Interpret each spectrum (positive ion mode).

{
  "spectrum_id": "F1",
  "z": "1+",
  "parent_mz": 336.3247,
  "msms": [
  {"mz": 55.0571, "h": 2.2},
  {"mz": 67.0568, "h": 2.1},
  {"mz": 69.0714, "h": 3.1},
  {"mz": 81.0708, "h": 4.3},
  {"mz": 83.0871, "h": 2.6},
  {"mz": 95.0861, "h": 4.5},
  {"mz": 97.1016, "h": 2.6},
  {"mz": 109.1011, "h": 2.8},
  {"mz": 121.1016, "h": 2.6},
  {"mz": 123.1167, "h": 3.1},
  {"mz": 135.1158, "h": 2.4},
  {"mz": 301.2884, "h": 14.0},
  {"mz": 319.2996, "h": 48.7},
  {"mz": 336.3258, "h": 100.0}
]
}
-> Ion formula C22H42NO+; adduct and structure open. Estimated probability 0.99. Retention time: 228 s.
Peaks: 336.3258: precursor; 319.2996: C22H39O+; 301.2884: C22H37+; 135.1158: C10H15+; 123.1167: C9H15+; 121.1016: C9H13+; 109.1011: C8H13+; 97.1016: C7H13+; 95.0861: C7H11+; 81.0708: C6H9+

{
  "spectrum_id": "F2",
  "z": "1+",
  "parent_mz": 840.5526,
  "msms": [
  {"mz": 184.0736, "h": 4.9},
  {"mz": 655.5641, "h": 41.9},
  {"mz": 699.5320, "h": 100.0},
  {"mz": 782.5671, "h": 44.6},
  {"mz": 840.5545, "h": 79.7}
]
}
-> PE 44:10, C49H78NO8P, [M+H]+; phosphatidylethanolamine by its class-specific fragments. Retention time: 380 s.
Peaks: 840.5545: precursor; 655.5641: C43H75O4+

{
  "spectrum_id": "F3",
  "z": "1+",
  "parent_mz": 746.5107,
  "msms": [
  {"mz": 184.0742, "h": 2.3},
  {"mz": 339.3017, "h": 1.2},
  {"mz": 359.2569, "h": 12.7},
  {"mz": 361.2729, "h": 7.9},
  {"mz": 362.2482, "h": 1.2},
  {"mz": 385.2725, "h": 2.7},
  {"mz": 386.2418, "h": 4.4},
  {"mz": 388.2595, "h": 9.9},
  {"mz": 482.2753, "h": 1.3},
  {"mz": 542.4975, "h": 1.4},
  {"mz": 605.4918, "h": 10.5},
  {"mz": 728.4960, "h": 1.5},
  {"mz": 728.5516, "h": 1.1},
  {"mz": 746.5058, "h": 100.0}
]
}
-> Ion formula C43H73NO7P+; adduct and structure open. Class: Glycerophospholipids. Estimated probability 1.00. Retention time: 356 s.
Peaks: 746.5058: precursor; 728.4960: C43H71NO6P+; 605.4918: C41H65O3+; 482.2753: C26H43O6P+•; 388.2595: C20H39NO4P+; 362.2482: C25H32NO+; 361.2729: C23H37O3+; 359.2569: C23H35O3+

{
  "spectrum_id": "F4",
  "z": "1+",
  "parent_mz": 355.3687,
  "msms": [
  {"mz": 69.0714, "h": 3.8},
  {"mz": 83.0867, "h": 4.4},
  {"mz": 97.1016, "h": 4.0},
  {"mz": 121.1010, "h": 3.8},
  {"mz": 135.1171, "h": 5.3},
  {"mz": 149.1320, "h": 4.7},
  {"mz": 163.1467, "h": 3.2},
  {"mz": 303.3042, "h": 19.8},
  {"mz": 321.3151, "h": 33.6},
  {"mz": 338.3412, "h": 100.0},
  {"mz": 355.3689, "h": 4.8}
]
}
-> Best ion formula, uncertain: C22H47N2O+. Estimated probability 0.81. Retention time: 269 s.
Peaks: 355.3689: precursor; 338.3412: C22H44NO+; 149.1320: C11H17+; 135.1171: C10H15+; 97.1016: C7H13+; 83.0867: C6H11+

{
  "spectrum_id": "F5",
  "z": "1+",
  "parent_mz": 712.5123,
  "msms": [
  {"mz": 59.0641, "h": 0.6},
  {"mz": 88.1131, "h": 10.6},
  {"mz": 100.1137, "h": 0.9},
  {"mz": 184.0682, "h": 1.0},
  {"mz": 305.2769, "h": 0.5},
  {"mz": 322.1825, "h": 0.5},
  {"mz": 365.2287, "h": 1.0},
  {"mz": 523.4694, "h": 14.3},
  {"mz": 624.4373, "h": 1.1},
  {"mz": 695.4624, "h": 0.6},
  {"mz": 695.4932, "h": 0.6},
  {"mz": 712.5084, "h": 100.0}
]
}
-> Formula only (level 4): ion C36H75NO10P+; adduct uncertain. Retention time: 298 s.
Peaks: 712.5084: precursor; 624.4373: C35H63NO6P+; 523.4694: C33H63O4+; 88.1131: C5H14N+

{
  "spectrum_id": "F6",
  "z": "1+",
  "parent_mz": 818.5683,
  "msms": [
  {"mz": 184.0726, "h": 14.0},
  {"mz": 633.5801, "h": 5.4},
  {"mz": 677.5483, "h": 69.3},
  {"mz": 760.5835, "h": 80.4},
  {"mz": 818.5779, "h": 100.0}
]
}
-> Precursor ion composition C47H81NO8P+; no structure assigned. Retention time: 419 s.
Peaks: 818.5779: precursor; 633.5801: C41H77O4+; 184.0726: C5H15NO4P+

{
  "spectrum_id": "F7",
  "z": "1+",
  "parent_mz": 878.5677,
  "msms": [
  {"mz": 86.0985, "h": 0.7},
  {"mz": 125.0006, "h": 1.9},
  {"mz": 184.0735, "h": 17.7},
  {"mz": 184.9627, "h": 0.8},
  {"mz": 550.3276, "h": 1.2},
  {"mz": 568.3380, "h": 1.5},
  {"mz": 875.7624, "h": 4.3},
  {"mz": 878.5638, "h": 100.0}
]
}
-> Level 3: PC 44:12 | C52H80NO8P | [M+H]+. Retention time: 342 s.
Peaks: 878.5638: precursor; 550.3276: C30H49NO6P+; 184.0735: C5H15NO4P+; 125.0006: C2H6O4P+

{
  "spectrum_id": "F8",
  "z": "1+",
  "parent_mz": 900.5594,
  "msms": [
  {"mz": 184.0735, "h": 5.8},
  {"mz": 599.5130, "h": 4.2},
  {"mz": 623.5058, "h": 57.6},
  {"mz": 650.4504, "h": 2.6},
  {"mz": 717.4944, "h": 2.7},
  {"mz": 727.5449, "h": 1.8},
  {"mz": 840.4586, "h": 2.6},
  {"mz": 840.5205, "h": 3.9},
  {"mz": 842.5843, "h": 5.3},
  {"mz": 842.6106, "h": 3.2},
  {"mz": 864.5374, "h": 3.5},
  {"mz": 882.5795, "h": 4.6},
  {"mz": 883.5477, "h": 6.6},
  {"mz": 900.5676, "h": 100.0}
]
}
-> Formula only (level 4): ion C47H83NO13P+; adduct uncertain. Retention time: 304 s.
Peaks: 900.5676: precursor; 864.5374: C47H79NO11P+; 599.5130: C36H72O4P+; 184.0735: C5H15NO4P+

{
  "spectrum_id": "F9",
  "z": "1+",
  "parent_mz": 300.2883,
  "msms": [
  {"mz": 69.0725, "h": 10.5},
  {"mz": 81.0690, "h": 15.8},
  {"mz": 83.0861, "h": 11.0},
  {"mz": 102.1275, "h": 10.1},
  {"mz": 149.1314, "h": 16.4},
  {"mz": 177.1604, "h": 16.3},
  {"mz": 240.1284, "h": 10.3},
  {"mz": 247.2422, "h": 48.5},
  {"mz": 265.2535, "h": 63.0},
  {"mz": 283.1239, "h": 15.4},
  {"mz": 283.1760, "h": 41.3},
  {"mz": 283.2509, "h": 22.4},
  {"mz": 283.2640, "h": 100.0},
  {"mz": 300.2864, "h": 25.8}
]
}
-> Ion formula C18H38NO2+; adduct and structure open. Estimated probability 1.00. Retention time: 184 s.
Peaks: 300.2864: precursor; 283.2640: C18H35O2+; 265.2535: C18H33O+; 247.2422: C18H31+; 149.1314: C11H17+; 83.0861: C6H11+; 81.0690: C6H9+

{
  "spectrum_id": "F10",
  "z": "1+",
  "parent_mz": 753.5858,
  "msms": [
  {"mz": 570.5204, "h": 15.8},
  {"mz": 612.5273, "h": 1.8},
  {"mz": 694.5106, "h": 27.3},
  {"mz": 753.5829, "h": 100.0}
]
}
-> Lipid SM 36:1;O2 (C41H83N2O6P, [M+Na]+); chains and positions are not fixed. Estimated probability 0.95. Retention time: 394 s.
Peaks: 753.5829: precursor; 694.5106: C38H74NNaO6P+

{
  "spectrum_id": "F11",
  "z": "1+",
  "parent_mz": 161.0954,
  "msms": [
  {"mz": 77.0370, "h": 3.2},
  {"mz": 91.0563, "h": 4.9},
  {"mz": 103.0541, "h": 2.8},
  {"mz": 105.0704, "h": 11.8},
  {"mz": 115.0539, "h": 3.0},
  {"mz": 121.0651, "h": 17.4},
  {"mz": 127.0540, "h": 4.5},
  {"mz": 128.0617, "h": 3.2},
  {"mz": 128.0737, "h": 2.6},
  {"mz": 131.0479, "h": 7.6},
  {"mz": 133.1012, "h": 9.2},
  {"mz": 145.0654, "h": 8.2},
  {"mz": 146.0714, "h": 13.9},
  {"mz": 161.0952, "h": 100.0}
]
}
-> Ion formula C11H13O+; adduct and structure open. Estimated probability 1.00. Retention time: 165 s.
Peaks: 161.0952: precursor; 146.0714: C10H10O+•; 145.0654: C10H9O+; 133.1012: C10H13+; 131.0479: C9H7O+; 128.0617: C10H8+•; 127.0540: C10H7+; 121.0651: C8H9O+; 115.0539: C9H7+; 105.0704: C8H9+; 103.0541: C8H7+
Possible structures (probability): 0.04 2,8-dimethyl-3,4-dihydro-2H-chromen-4-ol, Cc1cccc2c1OC(C)CC2O as [M+H-H2O]+; 0.03 2,6-dimethyl-2H-chromene, Cc1ccc2c(c1)C=CC(C)O2 as [M+H]+; 0.03 2,7-dimethyl-2H-chromene, Cc1ccc2c(c1)OC(C)C=C2 as [M+H]+; 0.03 Cc1ccc2c(c1)C(O)C(C)CO2 as [M+H-H2O]+ (in silico); 0.87 other

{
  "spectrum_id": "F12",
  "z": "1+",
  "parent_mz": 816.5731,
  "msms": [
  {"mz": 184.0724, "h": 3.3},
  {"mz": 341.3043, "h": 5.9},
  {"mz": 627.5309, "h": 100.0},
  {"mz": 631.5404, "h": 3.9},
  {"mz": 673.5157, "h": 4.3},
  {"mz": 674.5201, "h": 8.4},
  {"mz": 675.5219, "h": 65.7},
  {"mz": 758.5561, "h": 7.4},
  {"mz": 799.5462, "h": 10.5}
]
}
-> Level 3: PG 38:4 | C44H79O10P | [M+NH4]+. Retention time: 357 s.
Peaks: 799.5462: C44H80O10P+; 675.5219: C41H71O7+; 673.5157: C38H74O7P+; 341.3043: C21H41O3+

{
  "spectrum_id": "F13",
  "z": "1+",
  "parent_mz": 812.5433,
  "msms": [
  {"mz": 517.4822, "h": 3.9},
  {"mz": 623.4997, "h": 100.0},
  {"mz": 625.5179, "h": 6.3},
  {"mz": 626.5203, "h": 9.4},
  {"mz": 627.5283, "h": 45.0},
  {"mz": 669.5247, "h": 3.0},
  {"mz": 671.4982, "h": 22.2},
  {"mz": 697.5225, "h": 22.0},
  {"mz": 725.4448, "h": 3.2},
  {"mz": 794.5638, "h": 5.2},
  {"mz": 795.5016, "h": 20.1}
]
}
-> Ion formula C44H79NO10P+; adduct and structure open. Class: Glycerophospholipids. Estimated probability 0.93. Retention time: 313 s.
Peaks: 671.4982: C38H72O7P+

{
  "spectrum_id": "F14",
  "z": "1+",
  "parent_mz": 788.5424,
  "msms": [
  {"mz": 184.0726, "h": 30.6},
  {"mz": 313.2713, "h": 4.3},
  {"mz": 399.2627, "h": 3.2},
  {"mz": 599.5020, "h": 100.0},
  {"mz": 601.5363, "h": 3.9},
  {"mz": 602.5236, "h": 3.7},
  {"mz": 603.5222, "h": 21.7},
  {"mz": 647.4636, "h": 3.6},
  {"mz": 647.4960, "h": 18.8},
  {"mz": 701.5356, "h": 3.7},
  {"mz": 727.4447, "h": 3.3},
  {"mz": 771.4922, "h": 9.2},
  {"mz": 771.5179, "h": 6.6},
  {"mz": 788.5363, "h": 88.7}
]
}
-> Formula only (level 4): ion C42H79NO10P+; adduct uncertain. Retention time: 321 s.
Peaks: 788.5363: precursor; 771.5179: C42H76O10P+; 599.5020: C39H67O4+; 313.2713: C19H37O3+; 184.0726: C5H15NO4P+

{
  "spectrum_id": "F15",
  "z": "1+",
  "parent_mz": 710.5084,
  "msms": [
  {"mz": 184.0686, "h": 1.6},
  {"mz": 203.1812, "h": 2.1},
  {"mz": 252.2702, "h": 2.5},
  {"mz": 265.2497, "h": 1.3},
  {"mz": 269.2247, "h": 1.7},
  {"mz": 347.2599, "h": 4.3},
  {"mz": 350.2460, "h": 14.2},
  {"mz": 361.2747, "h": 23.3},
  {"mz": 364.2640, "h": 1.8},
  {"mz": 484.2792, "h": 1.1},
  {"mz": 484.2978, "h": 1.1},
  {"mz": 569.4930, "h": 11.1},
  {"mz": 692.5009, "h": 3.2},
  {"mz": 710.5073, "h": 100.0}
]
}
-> Ion formula C40H73NO7P+; adduct and structure open. Class: Glycerophospholipids. Estimated probability 0.99. Retention time: 384 s.
Peaks: 710.5073: precursor; 692.5009: C40H71NO6P+; 569.4930: C38H65O3+; 484.2792: C25H43NO6P+; 364.2640: C25H34NO+; 361.2747: C23H37O3+; 347.2599: C22H35O3+; 269.2247: C20H29+; 252.2702: C17H34N+

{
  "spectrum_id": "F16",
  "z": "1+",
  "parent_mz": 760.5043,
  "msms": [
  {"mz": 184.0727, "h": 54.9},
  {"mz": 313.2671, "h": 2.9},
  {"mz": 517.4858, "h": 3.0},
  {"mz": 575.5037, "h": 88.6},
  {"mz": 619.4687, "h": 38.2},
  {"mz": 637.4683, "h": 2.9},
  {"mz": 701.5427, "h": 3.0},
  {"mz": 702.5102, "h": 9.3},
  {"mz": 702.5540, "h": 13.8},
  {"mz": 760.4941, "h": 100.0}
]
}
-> Lipid PS 34:2 (C40H74NO10P, [M+H]+); chains and positions are not fixed. Estimated probability 0.97. Retention time: 315 s.
Peaks: 619.4687: C34H68O7P+; 575.5037: C37H67O4+; 184.0727: C5H15NO4P+

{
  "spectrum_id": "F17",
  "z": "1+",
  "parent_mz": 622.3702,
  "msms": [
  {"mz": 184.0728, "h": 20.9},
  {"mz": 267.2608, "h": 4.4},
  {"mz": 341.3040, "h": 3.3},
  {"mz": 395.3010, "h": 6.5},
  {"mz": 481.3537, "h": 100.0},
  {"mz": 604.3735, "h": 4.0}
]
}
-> Ion formula C30H57NO10P+; adduct and structure open. Class: Glycerophospholipids. Estimated probability 0.99. Retention time: 166 s.
Peaks: 481.3537: C28H49O6+; 395.3010: C20H43O7+; 184.0728: C5H15NO4P+

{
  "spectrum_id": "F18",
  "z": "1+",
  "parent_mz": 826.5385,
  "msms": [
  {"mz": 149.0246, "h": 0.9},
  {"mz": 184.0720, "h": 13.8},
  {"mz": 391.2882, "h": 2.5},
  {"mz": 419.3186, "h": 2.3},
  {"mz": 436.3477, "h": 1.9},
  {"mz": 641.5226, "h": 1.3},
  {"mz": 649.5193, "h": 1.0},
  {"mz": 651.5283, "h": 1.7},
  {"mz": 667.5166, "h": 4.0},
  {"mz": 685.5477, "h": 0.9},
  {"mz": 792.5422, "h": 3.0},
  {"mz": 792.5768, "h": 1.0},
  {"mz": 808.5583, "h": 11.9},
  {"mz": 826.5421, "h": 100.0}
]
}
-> Level 3: PC 40:10 | C48H76NO8P | [M+H]+. Retention time: 303 s.
Peaks: 826.5421: precursor; 391.2882: C27H37NO+•; 184.0720: C5H15NO4P+

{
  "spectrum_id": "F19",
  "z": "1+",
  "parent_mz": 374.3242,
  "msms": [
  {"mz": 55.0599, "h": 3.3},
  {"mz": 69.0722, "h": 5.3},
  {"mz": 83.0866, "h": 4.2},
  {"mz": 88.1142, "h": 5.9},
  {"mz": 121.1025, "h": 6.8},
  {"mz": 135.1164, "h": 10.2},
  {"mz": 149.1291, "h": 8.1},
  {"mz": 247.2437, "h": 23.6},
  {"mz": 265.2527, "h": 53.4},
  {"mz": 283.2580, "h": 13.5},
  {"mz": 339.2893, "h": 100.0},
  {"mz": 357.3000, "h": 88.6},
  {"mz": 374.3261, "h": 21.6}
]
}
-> Ion formula C21H44NO4+; adduct and structure open. Class: Glycerolipids. Estimated probability 1.00. Retention time: 161 s.
Peaks: 374.3261: precursor; 357.3000: C21H41O4+; 339.2893: C21H39O3+; 265.2527: C18H33O+; 247.2437: C18H31+; 135.1164: C10H15+; 83.0866: C6H11+

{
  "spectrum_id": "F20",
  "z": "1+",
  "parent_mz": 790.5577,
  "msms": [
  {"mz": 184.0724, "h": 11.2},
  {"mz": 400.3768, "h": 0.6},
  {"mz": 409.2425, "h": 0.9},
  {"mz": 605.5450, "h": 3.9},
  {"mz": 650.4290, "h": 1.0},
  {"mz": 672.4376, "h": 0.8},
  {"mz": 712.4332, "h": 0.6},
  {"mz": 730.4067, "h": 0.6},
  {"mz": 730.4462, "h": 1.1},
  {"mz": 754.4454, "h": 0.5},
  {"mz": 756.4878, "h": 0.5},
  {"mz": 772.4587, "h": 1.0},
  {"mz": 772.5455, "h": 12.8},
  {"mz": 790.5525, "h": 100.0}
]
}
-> [M+H]+ of PS 36:1, C42H80NO10P (rule-based lipid annotation). Retention time: 213 s.
Peaks: 790.5525: precursor; 772.5455: C42H79NO9P+; 400.3768: C24H50NO3+

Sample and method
Species: Mus musculus
Study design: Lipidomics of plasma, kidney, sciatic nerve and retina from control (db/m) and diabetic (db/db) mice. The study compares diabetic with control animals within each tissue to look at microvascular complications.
Genotype: db/db
Material: retina
Health: diabetic
Enos background: +/+
Data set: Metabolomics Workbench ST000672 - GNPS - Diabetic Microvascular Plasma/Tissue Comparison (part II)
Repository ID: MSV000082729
